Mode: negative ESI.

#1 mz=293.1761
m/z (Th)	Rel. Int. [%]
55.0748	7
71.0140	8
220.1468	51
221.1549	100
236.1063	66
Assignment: Assigned ions: 221.1549 C14H21O2-, 71.0140 C3H3O2-. Ion formula C17H25O4-; adduct and structure open. Estimated probability 1.00. It comes off at 13.7 min. Energy setting: 77.

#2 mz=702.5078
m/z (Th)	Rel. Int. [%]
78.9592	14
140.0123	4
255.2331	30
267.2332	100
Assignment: Assigned ions: 267.2332 C17H31O2-, 255.2331 C16H31O2-, 140.0123 C2H7NO4P-, 78.9592 O3P-. PE 16:0_17:1, C38H74NO8P, [M-H]-; phosphatidylethanolamine by its class-specific fragments. It comes off at 13.6 min. Energy setting: 77.

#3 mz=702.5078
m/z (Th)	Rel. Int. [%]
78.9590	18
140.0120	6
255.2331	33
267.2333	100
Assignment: Peaks explained: 267.2333 C17H31O2-, 255.2331 C16H31O2-, 78.9590 O3P-. [M-H]- of PE 16:0_17:1, C38H74NO8P (rule-based lipid annotation). Double-bond positions are not determined. It comes off at 13.7 min. Energy setting: 77.

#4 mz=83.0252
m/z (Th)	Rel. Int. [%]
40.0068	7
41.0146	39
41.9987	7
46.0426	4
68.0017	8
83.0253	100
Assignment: Ion C3H3N2O-, likely [M-H]- of C3H4N2O; structure open. Estimated probability 0.97. It comes off at 13.7 min. Energy setting: 77.
Chance of each structure for C3H4N2O [M-H]-: N-cyanoacetamide, CC(=O)NC#N (0.43); other (0.57)

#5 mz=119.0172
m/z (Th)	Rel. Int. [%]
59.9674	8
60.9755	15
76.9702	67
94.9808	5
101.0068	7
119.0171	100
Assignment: Assigned ions: 101.0068 C4H5OS-, 76.9702 CHO2S-, 60.9755 CHOS-. Tentative composition C4H7O2S-. Estimated probability 0.51. It comes off at 13.7 min. Energy setting: 77.

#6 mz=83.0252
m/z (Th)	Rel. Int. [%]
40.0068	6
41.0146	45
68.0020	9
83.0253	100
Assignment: Ion C3H3N2O-, likely [M-H]- of C3H4N2O; structure open. Estimated probability 0.99. It comes off at 13.6 min. Energy setting: 77.
Chance of each structure for C3H4N2O [M-H]-: N-cyanoacetamide, CC(=O)NC#N (0.43); other (0.57)

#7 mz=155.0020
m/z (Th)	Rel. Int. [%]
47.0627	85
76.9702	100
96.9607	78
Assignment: Ion formula C3H7O5S-; adduct and structure open. Estimated probability 0.96. It comes off at 13.6 min. Energy setting: 77.
Chance of each structure for C3H8O5S [M-H]-: 2-hydroxypropan-2-yl hydrogen sulfate, CC(C)(O)OS(=O)(=O)O (0.06); 2-hydroxypropyl hydrogen sulfate, CC(O)COS(=O)(=O)O (in silico) (0.04); other (0.90)

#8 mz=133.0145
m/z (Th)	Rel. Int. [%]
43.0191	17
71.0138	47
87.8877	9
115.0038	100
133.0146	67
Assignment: Ion formula C4H5O5-; adduct and structure open. Estimated probability 1.00. It comes off at 13.6 min. Energy setting: 77.

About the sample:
Species: Escherichia coli
Acquired on: Thermo Orbitrap Exploris 240
Run details: dose: 4x MIC; time: 4 h; material: bacterial cell pellet; strain: clinical isolate
Study: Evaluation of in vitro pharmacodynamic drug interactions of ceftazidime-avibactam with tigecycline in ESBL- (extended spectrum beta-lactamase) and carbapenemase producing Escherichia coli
